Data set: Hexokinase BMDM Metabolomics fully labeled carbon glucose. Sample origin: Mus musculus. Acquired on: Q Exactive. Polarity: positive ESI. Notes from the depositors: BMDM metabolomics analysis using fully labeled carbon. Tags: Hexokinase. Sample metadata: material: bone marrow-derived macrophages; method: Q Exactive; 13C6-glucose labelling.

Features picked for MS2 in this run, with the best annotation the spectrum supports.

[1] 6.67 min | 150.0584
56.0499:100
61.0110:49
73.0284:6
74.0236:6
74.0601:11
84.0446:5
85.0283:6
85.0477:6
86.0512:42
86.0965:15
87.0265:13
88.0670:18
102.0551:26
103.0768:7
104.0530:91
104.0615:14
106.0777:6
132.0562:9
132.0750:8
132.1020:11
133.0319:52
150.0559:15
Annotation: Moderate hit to Methionine, CSCCC(N)C(=O)O; C5H11NO2S as [M+H]+. The formula is firmer than the structure. (Carboxylic acids and derivatives).
Fragment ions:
- 133.0319 C5H9O2S+ (loss of NH3)
- 104.0530 C4H10NS+ (loss of CH2O2)
- 102.0551 C4H8NO2+ (loss of CH4S)
- 87.0265 C4H7S+ (loss of CH5NO2)
- 85.0283 C4H5O2+ (loss of CH7NS)
- 84.0446 C4H6NO+ (loss of CH6OS)
- 74.0601 C3H8NO+ (loss of C2H4OS)
- 74.0236 C2H4NO2+ (loss of C3H8S)
- 61.0110 C2H5S+ (loss of C3H7NO2)
- 56.0499 C3H6N+ (loss of C2H6O2S)

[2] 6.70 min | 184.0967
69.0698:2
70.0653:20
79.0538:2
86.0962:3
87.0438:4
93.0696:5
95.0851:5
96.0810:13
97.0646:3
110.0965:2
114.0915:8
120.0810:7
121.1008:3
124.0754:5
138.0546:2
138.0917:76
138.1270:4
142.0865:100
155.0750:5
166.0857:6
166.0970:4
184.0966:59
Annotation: C9H14NO3+; most likely C9H13NO3 as [M+H]+. No structure assigned. (p = 0.95).
Fragment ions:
- 184.0966 C9H14NO3+ (precursor)
- 166.0857 C9H12NO2+ (loss of H2O)
- 142.0865 C7H12NO2+ (loss of C2H2O)
- 138.0917 C8H12NO+ (loss of CH2O2)
- 124.0754 C7H10NO+ (loss of C2H4O2)
- 120.0810 C8H10N+ (loss of CH2O2 + H2O)
- 114.0915 C6H12NO+ (loss of C3H2O2)
- 96.0810 C6H10N+ (loss of C3H4O3)
- 95.0851 C7H11+ (loss of C2H3NO3)
- 93.0696 C7H9+ (loss of C2H5NO3)
- 70.0653 C4H8N+ (loss of C5H6O3)

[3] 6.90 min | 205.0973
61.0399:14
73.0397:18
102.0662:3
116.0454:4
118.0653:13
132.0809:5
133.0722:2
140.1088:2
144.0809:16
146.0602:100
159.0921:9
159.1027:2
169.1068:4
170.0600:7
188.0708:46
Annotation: Putatively Tryptophan (C11H12N2O2, [M+H]+): NC(Cc1c[nH]c2ccccc12)C(=O)O. (Indoles and derivatives).
Fragment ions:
- 188.0708 C11H10NO2+ (loss of NH3)
- 170.0600 C11H8NO+ (loss of H2O + NH3)
- 159.0921 C10H11N2+ tryptophan immonium
- 146.0602 C9H8NO+ (loss of C2H5NO)
- 144.0809 C10H10N+ (loss of CH3NO2)
- 132.0809 C9H10N+ (loss of C2H3NO2)
- 118.0653 C8H8N+ (loss of C3H5NO2)

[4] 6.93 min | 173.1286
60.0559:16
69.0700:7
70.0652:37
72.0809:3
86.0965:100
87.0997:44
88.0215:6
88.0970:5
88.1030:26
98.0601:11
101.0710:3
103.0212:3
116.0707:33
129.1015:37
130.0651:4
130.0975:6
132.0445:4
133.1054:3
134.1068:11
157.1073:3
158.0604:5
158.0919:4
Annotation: Ion formula C8H17N2O2+; adduct and structure open. (p = 0.98).
Fragment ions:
- 129.1015 C6H13N2O+ (loss of C2H4O)
- 116.0707 C5H10NO2+ (loss of C3H7N)
- 98.0601 C5H8NO+ (loss of C3H9NO)
- 86.0965 C5H12N+ (loss of C3H5NO2)
- 70.0652 C4H8N+ (loss of C4H9NO2)
- 69.0700 C5H9+ (loss of C3H8N2O2)

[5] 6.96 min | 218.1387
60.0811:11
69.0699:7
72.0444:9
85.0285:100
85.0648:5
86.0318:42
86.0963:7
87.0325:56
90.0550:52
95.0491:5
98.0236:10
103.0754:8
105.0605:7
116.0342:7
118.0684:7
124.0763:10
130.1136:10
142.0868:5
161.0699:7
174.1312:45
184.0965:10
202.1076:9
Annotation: Ion formula C10H20NO4+; adduct and structure open. (p = 0.99).
Fragment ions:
- 202.1076 C9H16NO4+ (loss of CH4)
- 184.0965 C9H14NO3+ (loss of CH6O)
- 142.0868 C7H12NO2+ (loss of C3H8O2)
- 124.0763 C7H10NO+ (loss of C3H10O3)
- 116.0342 C4H6NO3+ (loss of C6H14O)
- 103.0754 C5H11O2+ (loss of C5H9NO2)
- 98.0236 C4H4NO2+ (loss of C6H16O2)
- 95.0491 C6H7O+ (loss of C4H13NO3)
- 90.0550 C3H8NO2+ (loss of C7H12O2)
- 86.0963 C5H12N+ (loss of C5H8O4)
- 85.0648 C5H9O+ (loss of C5H11NO3)
- 85.0285 C4H5O2+ (loss of C6H15NO2)
- 72.0444 C3H6NO+ (loss of C7H14O3)
- 69.0699 C5H9+ (loss of C5H11NO4)
- 60.0811 C3H10N+ (loss of C7H10O4)

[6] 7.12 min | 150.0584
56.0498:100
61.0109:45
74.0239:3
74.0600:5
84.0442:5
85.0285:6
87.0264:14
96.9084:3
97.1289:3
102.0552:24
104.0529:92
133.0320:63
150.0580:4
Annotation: [M+H]+, C5H11NO2S, CSCCC(N)C(=O)O, Methionine [level 2]. Compound class: Carboxylic acids and derivatives.
Fragment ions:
- 150.0580 C5H12NO2S+ (precursor)
- 133.0320 C5H9O2S+ (loss of NH3)
- 104.0529 C4H10NS+ (loss of CH2O2)
- 102.0552 C4H8NO2+ (loss of CH4S)
- 87.0264 C4H7S+ (loss of CH5NO2)
- 85.0285 C4H5O2+ (loss of CH7NS)
- 84.0442 C4H6NO+ (loss of CH6OS)
- 74.0600 C3H8NO+ (loss of C2H4OS)
- 74.0239 C2H4NO2+ (loss of C3H8S)
- 61.0109 C2H5S+ (loss of C3H7NO2)
- 56.0498 C3H6N+ (loss of C2H6O2S)

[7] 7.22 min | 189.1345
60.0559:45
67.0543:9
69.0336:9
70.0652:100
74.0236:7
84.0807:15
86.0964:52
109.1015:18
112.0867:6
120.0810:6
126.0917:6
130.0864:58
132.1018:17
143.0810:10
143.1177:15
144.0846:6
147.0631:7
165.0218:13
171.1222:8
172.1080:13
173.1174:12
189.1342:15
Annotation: C7H17N4O2+; most likely C7H16N4O2 as [M+H]+. No structure assigned. Likely class: Carboxylic acids and derivatives. (p = 0.82).
Fragment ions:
- 189.1342 C7H17N4O2+ (precursor)
- 172.1080 C7H14N3O2+ (loss of NH3)
- 143.0810 C6H11N2O2+ (loss of CH6N2)
- 132.1018 C6H14NO2+ (loss of CH3N3)
- 130.0864 C6H12NO2+ (loss of CH5N3)
- 112.0867 C5H10N3+ (loss of C2H7NO2)
- 86.0964 C5H12N+ (loss of C2H5N3O2)
- 84.0807 C5H10N+ (loss of C2H7N3O2)
- 74.0236 C2H4NO2+ (loss of C5H13N3)
- 70.0652 C4H8N+ (loss of C3H9N3O2)
- 69.0336 C4H5O+ (loss of C3H12N4O)
- 67.0543 C5H7+ (loss of C2H10N4O2)

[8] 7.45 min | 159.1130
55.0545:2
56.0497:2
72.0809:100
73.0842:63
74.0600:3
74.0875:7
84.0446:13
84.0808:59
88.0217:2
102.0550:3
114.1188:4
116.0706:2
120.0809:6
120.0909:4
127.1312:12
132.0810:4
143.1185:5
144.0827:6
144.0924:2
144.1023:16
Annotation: Ion formula C7H15N2O2+; adduct and structure open. Likely class: Carboxylic acids and derivatives. (p = 0.99).
Fragment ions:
- 84.0808 C5H10N+ (loss of C2H5NO2)
- 84.0446 C4H6NO+ (loss of C3H9NO)
- 72.0809 C4H10N+ (loss of C3H5NO2)

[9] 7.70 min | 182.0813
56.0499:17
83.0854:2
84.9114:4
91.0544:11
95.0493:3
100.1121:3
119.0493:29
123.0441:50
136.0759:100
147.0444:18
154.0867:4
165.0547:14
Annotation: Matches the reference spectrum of Tyrosine. Formula C9H11NO3, ion [M+H]+, structure NC(Cc1ccc(O)cc1)C(=O)O. Belongs to Organic acids and derivatives / Carboxylic acids and derivatives.
Fragment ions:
- 165.0547 C9H9O3+ (loss of NH3)
- 147.0444 C9H7O2+ (loss of H2O + NH3)
- 136.0759 C8H10NO+ (loss of CH2O2)
- 123.0441 C7H7O2+ (loss of C2H5NO)
- 119.0493 C8H7O+ (loss of CH5NO2)
- 95.0493 C6H7O+ (loss of C3H5NO2)
- 91.0544 C7H7+ (loss of C2H5NO3)

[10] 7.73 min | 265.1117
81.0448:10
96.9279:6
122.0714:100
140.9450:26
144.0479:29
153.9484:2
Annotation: Ion formula C12H17N4OS+; adduct and structure open. Likely class: Diazines. (p = 1.00).
Fragment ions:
- 144.0479 C6H10NOS+ (loss of C6H7N3)
- 122.0714 C6H8N3+ (loss of C6H9NOS)
- 81.0448 C4H5N2+ (loss of C8H12N2OS)

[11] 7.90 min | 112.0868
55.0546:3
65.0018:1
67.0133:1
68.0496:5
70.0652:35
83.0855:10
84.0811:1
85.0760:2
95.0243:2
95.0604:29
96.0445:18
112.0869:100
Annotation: C5H10N3+; most likely C5H9N3 as [M+H]+. No structure assigned. (p = 0.97).
Fragment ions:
- 112.0869 C5H10N3+ (precursor)
- 95.0604 C5H7N2+ (loss of NH3)
- 85.0760 C4H9N2+ (loss of HCN)
- 70.0652 C4H8N+ (loss of CH2N2)
- 68.0496 C4H6N+ (loss of CH4N2)
- 55.0546 C4H7+ (loss of CH3N3)
Possible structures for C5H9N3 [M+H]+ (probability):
- 2,5-dihydropyrrole-1-carboximidamide, N=C(N)N1CC=CC1: 0.23
- 5-imino-3,4-dihydro-2H-pyridin-6-amine, N=C1CCCN=C1N: 0.13
- 6-methyl-4,5-dihydropyrimidin-2-amine, CC1=NC(N)=NCC1: 0.07
- other: 0.57

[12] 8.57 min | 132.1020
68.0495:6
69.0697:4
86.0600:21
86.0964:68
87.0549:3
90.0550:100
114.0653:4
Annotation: C6H14NO2+; most likely C6H13NO2 as [M+H]+. No structure assigned. Likely class: Carboxylic acids and derivatives. (p = 0.95).
Fragment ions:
- 90.0550 C3H8NO2+ (loss of C3H6)
- 86.0964 C5H12N+ (loss of CH2O2)
- 86.0600 C4H8NO+ (loss of C2H6O)
- 69.0697 C5H9+ (loss of CH5NO2)
- 68.0495 C4H6N+ (loss of C2H8O2)
Possible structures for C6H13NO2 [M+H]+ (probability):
- Leucine, CC(C)CC(N)C(=O)O: 0.27
- Isoleucine, CCC(C)C(N)C(=O)O: 0.06
- other: 0.67

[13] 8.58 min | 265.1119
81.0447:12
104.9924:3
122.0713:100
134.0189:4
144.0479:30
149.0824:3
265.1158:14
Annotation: Ion formula C12H17N4OS+; adduct and structure open. Likely class: Diazines. (p = 1.00).
Fragment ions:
- 144.0479 C6H10NOS+ (loss of C6H7N3)
- 122.0713 C6H8N3+ (loss of C6H9NOS)
- 81.0447 C4H5N2+ (loss of C8H12N2OS)

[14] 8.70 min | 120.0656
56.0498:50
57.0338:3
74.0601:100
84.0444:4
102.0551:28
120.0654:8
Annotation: C4H10NO3+; most likely C4H9NO3 as [M+H]+. No structure assigned. Likely class: Carboxylic acids and derivatives. (p = 1.00).
Fragment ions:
- 120.0654 C4H10NO3+ (precursor)
- 102.0551 C4H8NO2+ (loss of H2O)
- 74.0601 C3H8NO+ (loss of CH2O2)
- 56.0498 C3H6N+ (loss of CH2O2 + H2O)

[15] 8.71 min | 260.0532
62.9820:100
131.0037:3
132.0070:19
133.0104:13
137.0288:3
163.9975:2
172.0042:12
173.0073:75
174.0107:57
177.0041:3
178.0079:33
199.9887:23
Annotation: Not annotated.

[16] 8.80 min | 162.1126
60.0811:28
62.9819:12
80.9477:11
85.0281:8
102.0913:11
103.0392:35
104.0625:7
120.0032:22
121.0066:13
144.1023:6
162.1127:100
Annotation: Ion formula C7H16NO3+; adduct and structure open. (p = 1.00).
Fragment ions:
- 162.1127 C7H16NO3+ (precursor)
- 144.1023 C7H14NO2+ (loss of H2O)
- 103.0392 C4H7O3+ (loss of C3H9N)
- 102.0913 C5H12NO+ (loss of C2H4O2)
- 85.0281 C4H5O2+ (loss of C3H11NO)
- 60.0811 C3H10N+ (loss of C4H6O3)

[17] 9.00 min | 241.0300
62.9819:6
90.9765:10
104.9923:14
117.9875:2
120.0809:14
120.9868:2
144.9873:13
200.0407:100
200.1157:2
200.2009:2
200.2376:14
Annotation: No confident match or formula.

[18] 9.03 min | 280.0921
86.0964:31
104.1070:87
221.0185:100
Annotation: [M+Na]+ of Glycero-3-phosphocholine (C8H20NO6P); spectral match. C[N+](C)(C)CCOP(=O)([O-])OCC(O)CO. Compound class: Lipids and lipid-like molecules > Glycerophospholipids.
Fragment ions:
- 221.0185 C5H11NaO6P+ (loss of C3H9N)
- 104.1070 C5H14NO+ choline
- 86.0964 C5H12N+ (loss of C3H8NaO6P)

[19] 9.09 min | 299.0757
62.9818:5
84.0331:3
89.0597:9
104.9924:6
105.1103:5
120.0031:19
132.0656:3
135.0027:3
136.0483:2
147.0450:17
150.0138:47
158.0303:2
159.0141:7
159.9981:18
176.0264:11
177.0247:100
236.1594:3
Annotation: Not annotated.

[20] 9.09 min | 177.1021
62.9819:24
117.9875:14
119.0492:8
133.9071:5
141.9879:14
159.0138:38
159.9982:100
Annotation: No confident match or formula.

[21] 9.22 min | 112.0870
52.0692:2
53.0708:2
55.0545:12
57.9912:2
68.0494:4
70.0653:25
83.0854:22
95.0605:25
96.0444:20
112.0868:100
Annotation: C5H10N3+; most likely C5H9N3 as [M+H]+. No structure assigned. (p = 0.97).
Fragment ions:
- 112.0868 C5H10N3+ (precursor)
- 95.0605 C5H7N2+ (loss of NH3)
- 70.0653 C4H8N+ (loss of CH2N2)
- 68.0494 C4H6N+ (loss of CH4N2)
- 55.0545 C4H7+ (loss of CH3N3)
Possible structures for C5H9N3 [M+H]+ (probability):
- 2,5-dihydropyrrole-1-carboximidamide, N=C(N)N1CC=CC1: 0.23
- 5-imino-3,4-dihydro-2H-pyridin-6-amine, N=C1CCCN=C1N: 0.13
- 6-methyl-4,5-dihydropyrimidin-2-amine, CC1=NC(N)=NCC1: 0.07
- other: 0.57

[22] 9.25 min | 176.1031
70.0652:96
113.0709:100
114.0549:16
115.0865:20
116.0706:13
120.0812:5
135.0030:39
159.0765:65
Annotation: [M+H]+ of Citrulline (C6H13N3O3); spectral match. NC(=O)NCCCC(N)C(=O)O. (Organic acids and derivatives / Carboxylic acids and derivatives).
Fragment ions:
- 159.0765 C6H11N2O3+ (loss of NH3)
- 116.0706 C5H10NO2+ (loss of CH4N2O)
- 115.0865 C5H11N2O+ (loss of CH3NO2)
- 114.0549 C5H8NO2+ (loss of CH6N2O)
- 113.0709 C5H9N2O+ (loss of CH5NO2)
- 70.0652 C4H8N+ (loss of C2H6N2O3)

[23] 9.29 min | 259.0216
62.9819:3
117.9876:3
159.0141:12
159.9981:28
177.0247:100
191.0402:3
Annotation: No confident match or formula.

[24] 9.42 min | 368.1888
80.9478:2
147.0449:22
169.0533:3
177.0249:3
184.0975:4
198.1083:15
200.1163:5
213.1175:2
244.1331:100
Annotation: Unassigned.

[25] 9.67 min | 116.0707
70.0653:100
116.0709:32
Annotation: C5H10NO2+; most likely C5H9NO2 as [M+H]+. No structure assigned. Likely class: Carboxylic acids and derivatives. (p = 0.95).
Fragment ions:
- 116.0709 C5H10NO2+ (precursor)
- 70.0653 C4H8N+ (loss of CH2O2)
Possible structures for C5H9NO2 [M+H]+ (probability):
- Proline, O=C(O)C1CCCN1: 0.41
- Allylglycine, C=CCC(N)C(=O)O: 0.03
- other: 0.56
